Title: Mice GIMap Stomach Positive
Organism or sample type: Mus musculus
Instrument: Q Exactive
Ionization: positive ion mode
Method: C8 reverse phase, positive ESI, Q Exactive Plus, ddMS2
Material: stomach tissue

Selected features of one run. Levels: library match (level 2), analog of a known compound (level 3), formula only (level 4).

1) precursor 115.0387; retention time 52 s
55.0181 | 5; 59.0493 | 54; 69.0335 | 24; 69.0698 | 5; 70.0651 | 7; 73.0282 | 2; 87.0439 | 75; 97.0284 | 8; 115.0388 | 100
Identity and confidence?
The ion is C5H7O3+.
Fragment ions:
115.0388: C5H7O3+ precursor
97.0284: C5H5O2+ loss of H2O
87.0439: C4H7O2+ loss of CO
69.0335: C4H5O+ loss of CH2O2
59.0493: C3H7O+ loss of C2O2
55.0181: C3H3O+ loss of C2H4O2

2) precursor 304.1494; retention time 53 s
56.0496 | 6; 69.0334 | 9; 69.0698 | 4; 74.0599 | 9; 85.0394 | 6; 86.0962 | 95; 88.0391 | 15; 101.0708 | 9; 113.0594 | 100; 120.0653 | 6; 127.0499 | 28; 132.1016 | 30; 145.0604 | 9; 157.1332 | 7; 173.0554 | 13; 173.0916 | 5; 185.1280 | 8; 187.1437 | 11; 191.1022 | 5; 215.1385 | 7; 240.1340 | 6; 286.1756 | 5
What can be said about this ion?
C12H22N3O6+; most likely C12H21N3O6 as [M+H]+. No structure assigned.
Fragment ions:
240.1340: C11H18N3O3+ loss of CH2O2 + H2O
215.1385: C10H19N2O3+ loss of C2H3NO3
191.1022: C7H15N2O4+
187.1437: C9H19N2O2+
185.1280: C9H17N2O2+
173.0916: C7H13N2O3+
173.0554: C6H9N2O4+
157.1332: C8H17N2O+
145.0604: C5H9N2O3+
132.1016: C6H14NO2+
127.0499: C5H7N2O2+
120.0653: C4H10NO3+
113.0594: C6H9O2+
101.0708: C4H9N2O+
88.0391: C3H6NO2+
86.0962: C5H12N+
85.0394: C3H5N2O+
74.0599: C3H8NO+
69.0334: C4H5O+
56.0496: C3H6N+
Candidates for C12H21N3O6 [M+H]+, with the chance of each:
Asp-Gly-Leu, CC(C)CC(NC(=O)CNC(=O)C(N)CC(=O)O)C(=O)O, p=0.16
Asp-Gly-Ile, CCC(C)C(NC(=O)CNC(=O)C(N)CC(=O)O)C(=O)O, p=0.13
not listed, p=0.71

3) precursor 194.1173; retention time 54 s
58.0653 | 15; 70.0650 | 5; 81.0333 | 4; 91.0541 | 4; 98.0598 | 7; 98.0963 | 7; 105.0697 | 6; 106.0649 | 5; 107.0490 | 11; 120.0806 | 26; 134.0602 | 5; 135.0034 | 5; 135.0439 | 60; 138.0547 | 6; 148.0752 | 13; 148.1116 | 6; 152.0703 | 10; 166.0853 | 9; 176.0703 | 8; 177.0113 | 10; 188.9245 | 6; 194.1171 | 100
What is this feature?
The ion is C11H16NO2+.
Fragment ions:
194.1171: C11H16NO2+ precursor
166.0853: C9H12NO2+ loss of C2H4
152.0703: C8H10NO2+ loss of C3H6
148.1116: C10H14N+ loss of CH2O2
148.0752: C9H10NO+ loss of C2H6O
138.0547: C7H8NO2+ loss of C4H8
135.0439: C8H7O2+ loss of C3H9N
134.0602: C8H8NO+ loss of C3H8O
120.0806: C8H10N+ loss of C3H6O2
107.0490: C7H7O+ loss of C4H9NO
106.0649: C7H8N+ loss of C4H8O2
105.0697: C8H9+ loss of C3H7NO2
98.0963: C6H12N+ loss of C5H4O2
98.0598: C5H8NO+ loss of C6H8O
91.0541: C7H7+
81.0333: C5H5O+
70.0650: C4H8N+
58.0653: C3H8N+
Candidates, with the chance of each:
isoproterenol, CC(C)NCC(O)c1ccc(O)c(O)c1 as [M+H-H2O]+, p=0.12
2-phenyl-2-(propan-2-ylamino)acetic acid, CC(C)NC(C(=O)O)c1ccccc1 as [M+H]+, p=0.04
2-phenyl-2-(propylamino)acetic acid, CCCNC(C(=O)O)c1ccccc1 as [M+H]+, p=0.04
not listed, p=0.80

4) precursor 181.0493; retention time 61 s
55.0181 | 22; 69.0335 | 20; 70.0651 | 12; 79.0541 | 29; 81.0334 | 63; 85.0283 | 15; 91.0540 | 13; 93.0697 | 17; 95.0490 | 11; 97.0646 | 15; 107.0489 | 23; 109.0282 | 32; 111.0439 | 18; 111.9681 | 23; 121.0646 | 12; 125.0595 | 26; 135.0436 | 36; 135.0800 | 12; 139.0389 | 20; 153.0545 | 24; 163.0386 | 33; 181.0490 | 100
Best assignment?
Formula only (level 4): ion C9H9O4+; adduct uncertain.
Fragment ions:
181.0490: C9H9O4+ precursor
163.0386: C9H7O3+ loss of H2O
153.0545: C8H9O3+ loss of CO
139.0389: C7H7O3+ loss of C2H2O
135.0436: C8H7O2+ loss of CH2O2
125.0595: C7H9O2+ loss of C2O2
111.0439: C6H7O2+ loss of C3H2O2
109.0282: C6H5O2+ loss of C3H4O2
107.0489: C7H7O+ loss of C2H2O3
97.0646: C6H9O+ loss of C3O3
95.0490: C6H7O+ loss of C3H2O3
93.0697: C7H9+ loss of C2O4
91.0540: C7H7+ loss of C2H2O4
85.0283: C4H5O2+ loss of C5H4O2
81.0334: C5H5O+
79.0541: C6H7+
69.0335: C4H5O+
55.0181: C3H3O+

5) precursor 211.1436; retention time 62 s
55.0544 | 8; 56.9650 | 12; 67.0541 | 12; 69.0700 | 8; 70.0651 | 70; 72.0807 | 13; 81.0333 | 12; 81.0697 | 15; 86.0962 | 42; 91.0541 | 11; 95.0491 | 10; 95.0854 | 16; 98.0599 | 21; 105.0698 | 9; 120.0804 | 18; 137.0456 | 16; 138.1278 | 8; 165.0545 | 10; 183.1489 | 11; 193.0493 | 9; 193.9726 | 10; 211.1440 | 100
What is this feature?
C11H19N2O2+; most likely C11H18N2O2 as [M+H]+. No structure assigned. Class: Carboxylic acids and derivatives.
Fragment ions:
211.1440: C11H19N2O2+ precursor
183.1489: C10H19N2O+ loss of CO
138.1278: C9H16N+ loss of C2H3NO2
120.0804: C8H10N+ loss of C3H9NO2
105.0698: C8H9+
98.0599: C5H8NO+
95.0854: C7H11+
95.0491: C6H7O+
91.0541: C7H7+
86.0962: C5H12N+
81.0697: C6H9+
81.0333: C5H5O+
72.0807: C4H10N+
70.0651: C4H8N+
69.0700: C5H9+
67.0541: C5H7+
55.0544: C4H7+
Candidates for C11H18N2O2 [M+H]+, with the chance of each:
Cyclo(proline-leucine), CC(C)CC1NC(=O)C2CCCN2C1=O, p=0.48
not listed, p=0.52

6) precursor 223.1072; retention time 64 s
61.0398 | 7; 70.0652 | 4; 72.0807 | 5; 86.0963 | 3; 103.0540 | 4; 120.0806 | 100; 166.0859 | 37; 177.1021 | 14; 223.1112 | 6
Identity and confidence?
[M+H]+ of C11H14N2O3: Glycyl-phenylalanine, NCC(=O)NC(Cc1ccccc1)C(=O)O, or an isomer much like it. Class: Carboxylic acids and derivatives.
Fragment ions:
177.1021: C10H13N2O+ loss of CH2O2
166.0859: C9H12NO2+ loss of C2H3NO
120.0806: C8H10N+
72.0807: C4H10N+
70.0652: C4H8N+
Candidates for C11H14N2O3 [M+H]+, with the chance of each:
Glycyl-phenylalanine, NCC(=O)NC(Cc1ccccc1)C(=O)O, p=0.90
not listed, p=0.10

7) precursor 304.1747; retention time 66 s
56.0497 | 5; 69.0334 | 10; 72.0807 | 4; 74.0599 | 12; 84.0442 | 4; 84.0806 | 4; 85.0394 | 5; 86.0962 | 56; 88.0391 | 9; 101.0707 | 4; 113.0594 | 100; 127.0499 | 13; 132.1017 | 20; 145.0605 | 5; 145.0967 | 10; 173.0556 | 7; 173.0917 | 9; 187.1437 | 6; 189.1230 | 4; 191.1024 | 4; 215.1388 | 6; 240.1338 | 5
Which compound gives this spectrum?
The ion is C14H26NO6+. Class: Carboxylic acids and derivatives.
Fragment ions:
113.0594: C6H9O2+
69.0334: C4H5O+

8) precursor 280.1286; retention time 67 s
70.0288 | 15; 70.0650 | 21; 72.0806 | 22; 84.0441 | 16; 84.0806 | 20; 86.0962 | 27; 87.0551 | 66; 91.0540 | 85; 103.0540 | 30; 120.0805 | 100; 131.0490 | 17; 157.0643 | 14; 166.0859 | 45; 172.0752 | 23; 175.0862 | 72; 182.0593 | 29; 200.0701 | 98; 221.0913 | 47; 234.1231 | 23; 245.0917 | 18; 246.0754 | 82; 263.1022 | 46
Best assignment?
Neutral formula C13H17N3O4 ([M+H]+); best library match asparaginyl-phenylalanine, SMILES NC(=O)CC(N)C(=O)NC(Cc1ccccc1)C(=O)O. Compound class: Organic acids and derivatives > Carboxylic acids and derivatives.
Fragment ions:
263.1022: C13H15N2O4+ loss of NH3
245.0917: C13H13N2O3+ loss of H2O + NH3
234.1231: C12H16N3O2+ loss of CH2O2
221.0913: C11H13N2O3+ loss of C2H5NO
200.0701: C12H10NO2+ loss of CH8N2O2
182.0593: C12H8NO+ loss of CH10N2O3
175.0862: C10H11N2O+
172.0752: C11H10NO+
166.0859: C9H12NO2+
157.0643: C11H9O+
131.0490: C9H7O+
120.0805: C8H10N+ phenylalanine immonium
103.0540: C8H7+
91.0540: C7H7+ benzyl/tropylium
87.0551: C3H7N2O+
86.0962: C5H12N+
84.0806: C5H10N+
72.0806: C4H10N+
70.0650: C4H8N+
70.0288: C3H4NO+

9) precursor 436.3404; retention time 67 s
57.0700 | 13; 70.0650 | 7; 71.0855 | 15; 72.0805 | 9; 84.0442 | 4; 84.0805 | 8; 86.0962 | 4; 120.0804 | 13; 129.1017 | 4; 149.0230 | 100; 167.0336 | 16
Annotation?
C26H46NO4+; most likely C26H42O4 as [M+NH4]+. No structure assigned. Class: Benzene and substituted derivatives.
Fragment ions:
167.0336: C8H7O4+
149.0230: C8H5O3+
71.0855: C5H11+
57.0700: C4H9+

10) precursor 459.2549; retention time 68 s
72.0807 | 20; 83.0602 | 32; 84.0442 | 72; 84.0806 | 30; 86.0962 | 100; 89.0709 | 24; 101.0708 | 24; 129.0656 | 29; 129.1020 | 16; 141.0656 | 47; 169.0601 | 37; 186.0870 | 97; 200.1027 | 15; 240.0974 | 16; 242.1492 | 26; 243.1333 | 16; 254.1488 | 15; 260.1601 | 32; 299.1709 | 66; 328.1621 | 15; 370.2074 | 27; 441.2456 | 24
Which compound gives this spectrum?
C19H35N6O7+; most likely C19H34N6O7 as [M+H]+. No structure assigned.
Fragment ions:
441.2456: C19H33N6O6+ loss of H2O
370.2074: C16H28N5O5+ loss of C3H7NO2
299.1709: C13H23N4O4+
260.1601: C11H22N3O4+
254.1488: C12H20N3O3+
243.1333: C11H19N2O4+
242.1492: C11H20N3O3+
240.0974: C10H14N3O4+
200.1027: C8H14N3O3+
186.0870: C7H12N3O3+
169.0601: C7H9N2O3+
141.0656: C6H9N2O2+
129.1020: C6H13N2O+
129.0656: C5H9N2O2+
101.0708: C4H9N2O+
89.0709: C3H9N2O+
86.0962: C5H12N+
84.0806: C5H10N+
84.0442: C4H6NO+
83.0602: C4H7N2+
72.0807: C4H10N+

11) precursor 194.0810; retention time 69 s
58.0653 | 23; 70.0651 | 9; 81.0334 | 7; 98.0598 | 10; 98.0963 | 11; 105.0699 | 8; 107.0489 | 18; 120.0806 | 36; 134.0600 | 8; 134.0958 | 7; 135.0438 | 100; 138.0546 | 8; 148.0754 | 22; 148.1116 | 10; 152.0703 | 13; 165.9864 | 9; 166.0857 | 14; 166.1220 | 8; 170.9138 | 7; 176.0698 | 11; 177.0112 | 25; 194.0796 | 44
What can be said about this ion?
C10H12NO3+; most likely C10H11NO3 as [M+H]+. No structure assigned.
Fragment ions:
194.0796: C10H12NO3+ precursor
176.0698: C10H10NO2+ loss of H2O
166.0857: C9H12NO2+ loss of CO
152.0703: C8H10NO2+ loss of C2H2O
148.0754: C9H10NO+ loss of CH2O2
138.0546: C7H8NO2+ loss of C3H4O
135.0438: C8H7O2+ loss of C2H5NO
134.0600: C8H8NO+ loss of C2H4O2
120.0806: C8H10N+ loss of C2H2O3
107.0489: C7H7O+ loss of C3H5NO2
105.0699: C8H9+ loss of C2H3NO3
98.0598: C5H8NO+ loss of C5H4O2
81.0334: C5H5O+
70.0651: C4H8N+
58.0653: C3H8N+
Candidates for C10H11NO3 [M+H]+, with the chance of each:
N-Formyl-phenylalanine, O=CNC(Cc1ccccc1)C(=O)O, p=0.20
Phenylacetylglycine, O=C(O)CNC(=O)Cc1ccccc1, p=0.04
not listed, p=0.76

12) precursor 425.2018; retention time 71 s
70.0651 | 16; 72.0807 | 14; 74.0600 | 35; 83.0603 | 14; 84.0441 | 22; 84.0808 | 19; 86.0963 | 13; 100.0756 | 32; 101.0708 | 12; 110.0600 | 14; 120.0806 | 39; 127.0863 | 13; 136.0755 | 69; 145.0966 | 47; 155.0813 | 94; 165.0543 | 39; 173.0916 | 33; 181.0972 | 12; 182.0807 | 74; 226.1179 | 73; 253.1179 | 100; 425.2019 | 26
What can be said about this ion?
C19H29N4O7+; most likely C19H28N4O7 as [M+H]+. No structure assigned.
Fragment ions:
425.2019: C19H29N4O7+ precursor
253.1179: C12H17N2O4+
226.1179: C10H16N3O3+
182.0807: C9H12NO3+
181.0972: C9H13N2O2+
173.0916: C7H13N2O3+
165.0543: C9H9O3+
155.0813: C7H11N2O2+
145.0966: C6H13N2O2+
136.0755: C8H10NO+
127.0863: C6H11N2O+
120.0806: C8H10N+
110.0600: C6H8NO+
101.0708: C4H9N2O+
100.0756: C5H10NO+
86.0963: C5H12N+
84.0808: C5H10N+
84.0441: C4H6NO+
83.0603: C4H7N2+
74.0600: C3H8NO+
72.0807: C4H10N+
70.0651: C4H8N+
Candidates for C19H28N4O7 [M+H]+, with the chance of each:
CC(N)C(=O)NC(C(=O)NC(C)C(=O)NC(Cc1ccc(O)cc1)C(=O)O)C(C)O (in silico), p=0.18
CC(NC(=O)C(C)NC(=O)C(N)C(C)O)C(=O)NC(Cc1ccc(O)cc1)C(=O)O (in silico), p=0.03
not listed, p=0.79

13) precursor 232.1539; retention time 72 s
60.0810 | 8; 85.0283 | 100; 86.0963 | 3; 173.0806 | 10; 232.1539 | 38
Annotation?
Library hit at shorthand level: CAR 4:0 | C11H22NO4 | [M]+. Belongs to acylcarnitine.
Fragment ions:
232.1539: C11H22NO4+ precursor
173.0806: C8H13O4+ loss of C3H9N
85.0283: C4H5O2+
60.0810: C3H10N+

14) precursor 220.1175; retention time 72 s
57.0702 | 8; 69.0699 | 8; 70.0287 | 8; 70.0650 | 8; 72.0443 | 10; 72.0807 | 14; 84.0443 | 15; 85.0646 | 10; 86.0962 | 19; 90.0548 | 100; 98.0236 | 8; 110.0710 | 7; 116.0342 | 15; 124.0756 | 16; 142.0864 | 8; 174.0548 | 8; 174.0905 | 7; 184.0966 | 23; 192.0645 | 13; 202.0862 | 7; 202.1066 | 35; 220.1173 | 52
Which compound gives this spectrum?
Level 3: C9H17NO5 | [M+H]+ | pantothenic acid or isomer | CC(C)(CO)C(O)C(=O)NCCC(=O)O. Compound class: Organic oxygen compounds > Organooxygen compounds.
Fragment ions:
220.1173: C9H18NO5+ precursor
202.1066: C9H16NO4+ loss of H2O
184.0966: C9H14NO3+ loss of 2 H2O
142.0864: C7H12NO2+ loss of C2H6O3
124.0756: C7H10NO+ loss of C2H8O4
116.0342: C4H6NO3+
98.0236: C4H4NO2+
90.0548: C3H8NO2+
86.0962: C5H12N+
85.0646: C5H9O+
72.0443: C3H6NO+
70.0287: C3H4NO+
69.0699: C5H9+
57.0702: C4H9+

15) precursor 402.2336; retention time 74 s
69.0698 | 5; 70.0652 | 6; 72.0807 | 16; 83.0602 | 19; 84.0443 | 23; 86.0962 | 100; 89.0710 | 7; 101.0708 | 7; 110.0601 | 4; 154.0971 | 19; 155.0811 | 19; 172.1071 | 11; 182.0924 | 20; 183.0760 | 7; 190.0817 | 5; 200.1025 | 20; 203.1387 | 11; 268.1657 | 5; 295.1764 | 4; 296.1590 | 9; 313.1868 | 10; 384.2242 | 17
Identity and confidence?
C17H32N5O6+; most likely C17H31N5O6 as [M+H]+. No structure assigned.
Fragment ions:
384.2242: C17H30N5O5+ loss of H2O
313.1868: C14H25N4O4+ loss of C3H7NO2
296.1590: C14H22N3O4+
295.1764: C14H23N4O3+
268.1657: C13H22N3O3+
203.1387: C9H19N2O3+
200.1025: C8H14N3O3+
190.0817: C6H12N3O4+
183.0760: C8H11N2O3+
182.0924: C8H12N3O2+
172.1071: C7H14N3O2+
155.0811: C7H11N2O2+
154.0971: C7H12N3O+
110.0601: C6H8NO+
101.0708: C4H9N2O+
89.0710: C3H9N2O+
86.0962: C5H12N+
84.0443: C4H6NO+
83.0602: C4H7N2+
72.0807: C4H10N+
70.0652: C4H8N+
69.0698: C5H9+
Candidates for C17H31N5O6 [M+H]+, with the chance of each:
CCC(C)C(NC(=O)C(C)NC(=O)C(N)CCC(N)=O)C(=O)NC(C)C(=O)O (in silico), p=0.19
not listed, p=0.81

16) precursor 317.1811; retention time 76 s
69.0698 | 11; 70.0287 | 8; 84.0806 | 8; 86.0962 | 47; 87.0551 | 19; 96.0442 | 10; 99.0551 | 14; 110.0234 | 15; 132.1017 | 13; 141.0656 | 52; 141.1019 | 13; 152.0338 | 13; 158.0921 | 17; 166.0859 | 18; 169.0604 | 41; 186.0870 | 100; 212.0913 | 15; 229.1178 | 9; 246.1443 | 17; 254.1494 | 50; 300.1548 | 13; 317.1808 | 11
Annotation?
C13H25N4O5+; most likely C13H24N4O5 as [M+H]+. No structure assigned. Class: Polypeptides.
Fragment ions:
317.1808: C13H25N4O5+ precursor
300.1548: C13H22N3O5+ loss of NH3
254.1494: C12H20N3O3+ loss of CH5NO2
246.1443: C10H20N3O4+ loss of C3H5NO
229.1178: C10H17N2O4+ loss of C3H8N2O
212.0913: C10H14NO4+
186.0870: C7H12N3O3+
169.0604: C7H9N2O3+
166.0859: C9H12NO2+
158.0921: C6H12N3O2+
152.0338: C7H6NO3+
141.1019: C7H13N2O+
141.0656: C6H9N2O2+
132.1017: C6H14NO2+
110.0234: C5H4NO2+
99.0551: C4H7N2O+
96.0442: C5H6NO+
87.0551: C3H7N2O+
86.0962: C5H12N+
84.0806: C5H10N+
70.0287: C3H4NO+
69.0698: C5H9+
Candidates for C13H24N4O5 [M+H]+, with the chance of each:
Ala-Asn-Leu, CC(C)CC(NC(=O)C(CC(N)=O)NC(=O)C(C)N)C(=O)O, p=0.14
Ala-Asn-Ile, CCC(C)C(NC(=O)C(CC(N)=O)NC(=O)C(C)N)C(=O)O, p=0.07
not listed, p=0.79

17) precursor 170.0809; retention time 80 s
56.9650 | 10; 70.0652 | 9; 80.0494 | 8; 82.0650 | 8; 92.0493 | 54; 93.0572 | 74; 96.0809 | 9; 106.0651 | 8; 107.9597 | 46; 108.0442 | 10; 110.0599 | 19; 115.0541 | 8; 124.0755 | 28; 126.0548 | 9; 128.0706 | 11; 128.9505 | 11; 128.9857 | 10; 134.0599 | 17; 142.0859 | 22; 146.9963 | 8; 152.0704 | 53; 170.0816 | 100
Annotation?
The ion is C8H12NO3+.
Fragment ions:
170.0816: C8H12NO3+ precursor
152.0704: C8H10NO2+ loss of H2O
142.0859: C7H12NO2+ loss of CO
134.0599: C8H8NO+ loss of 2 H2O
128.0706: C6H10NO2+ loss of C2H2O
126.0548: C6H8NO2+ loss of C2H4O
124.0755: C7H10NO+ loss of CH2O2
110.0599: C6H8NO+ loss of C2H4O2
108.0442: C6H6NO+ loss of C2H6O2
106.0651: C7H8N+ loss of CH2O2 + H2O
96.0809: C6H10N+ loss of C2H2O3
93.0572: C6H7N+•
92.0493: C6H6N+ loss of C2H6O3
82.0650: C5H8N+ loss of C3H4O3
80.0494: C5H6N+ loss of C3H6O3
70.0652: C4H8N+

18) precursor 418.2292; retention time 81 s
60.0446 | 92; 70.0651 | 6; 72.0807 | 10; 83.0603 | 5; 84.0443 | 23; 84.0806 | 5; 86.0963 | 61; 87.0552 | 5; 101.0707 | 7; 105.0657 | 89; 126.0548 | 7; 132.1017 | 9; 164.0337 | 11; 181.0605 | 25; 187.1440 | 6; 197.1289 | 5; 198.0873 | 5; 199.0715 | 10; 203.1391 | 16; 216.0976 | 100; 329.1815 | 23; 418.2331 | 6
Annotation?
C17H32N5O7+; most likely C17H31N5O7 as [M+H]+. No structure assigned.
Fragment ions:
418.2331: C17H32N5O7+ precursor
329.1815: C14H25N4O5+ loss of C3H7NO2
216.0976: C8H14N3O4+
203.1391: C9H19N2O3+
199.0715: C8H11N2O4+
198.0873: C8H12N3O3+
197.1289: C10H17N2O2+
187.1440: C9H19N2O2+
181.0605: C8H9N2O3+
164.0337: C8H6NO3+
132.1017: C6H14NO2+
126.0548: C6H8NO2+
105.0657: C3H9N2O2+
101.0707: C4H9N2O+
87.0552: C3H7N2O+
86.0963: C5H12N+
84.0806: C5H10N+
84.0443: C4H6NO+
83.0603: C4H7N2+
72.0807: C4H10N+
70.0651: C4H8N+
60.0446: C2H6NO+
Candidates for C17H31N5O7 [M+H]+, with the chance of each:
CC(C)CC(NC(=O)C(CCC(N)=O)NC(=O)C(N)CO)C(=O)NC(C)C(=O)O (in silico), p=0.15
not listed, p=0.85

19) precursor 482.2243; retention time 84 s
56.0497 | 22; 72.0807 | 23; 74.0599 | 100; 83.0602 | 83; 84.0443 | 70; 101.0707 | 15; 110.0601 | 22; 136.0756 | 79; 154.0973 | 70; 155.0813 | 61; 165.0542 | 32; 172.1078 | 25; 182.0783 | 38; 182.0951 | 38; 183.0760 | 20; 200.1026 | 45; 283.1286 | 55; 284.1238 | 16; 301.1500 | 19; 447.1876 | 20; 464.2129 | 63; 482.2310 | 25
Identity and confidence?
C21H32N5O8+; most likely C21H31N5O8 as [M+H]+. No structure assigned. Class: Polypeptides.
Fragment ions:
464.2129: C21H30N5O7+ loss of H2O
447.1876: C21H27N4O7+ loss of H2O + NH3
301.1500: C12H21N4O5+
284.1238: C12H18N3O5+
283.1286: C13H19N2O5+
200.1026: C8H14N3O3+
183.0760: C8H11N2O3+
182.0951: C13H12N+
172.1078: C7H14N3O2+
165.0542: C9H9O3+
155.0813: C7H11N2O2+
154.0973: C7H12N3O+
136.0756: C8H10NO+
110.0601: C6H8NO+
101.0707: C4H9N2O+
84.0443: C4H6NO+
83.0602: C4H7N2+
74.0599: C3H8NO+
72.0807: C4H10N+
56.0497: C3H6N+
Candidates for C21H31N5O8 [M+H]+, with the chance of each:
CC(NC(=O)C(N)CCC(N)=O)C(=O)NC(C(=O)NC(Cc1ccc(O)cc1)C(=O)O)C(C)O (in silico), p=0.23
not listed, p=0.77

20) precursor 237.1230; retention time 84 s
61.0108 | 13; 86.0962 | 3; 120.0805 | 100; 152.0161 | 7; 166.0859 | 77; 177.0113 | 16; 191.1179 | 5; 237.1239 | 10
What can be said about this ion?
C12H17N2O3+; most likely C12H16N2O3 as [M+H]+. No structure assigned. Class: Carboxylic acids and derivatives.
Fragment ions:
237.1239: C12H17N2O3+ precursor
191.1179: C11H15N2O+ loss of CH2O2
166.0859: C9H12NO2+ loss of C3H5NO
120.0805: C8H10N+
Candidates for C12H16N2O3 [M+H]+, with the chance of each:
Ala-phe, CC(N)C(=O)NC(Cc1ccccc1)C(=O)O, p=0.30
not listed, p=0.70
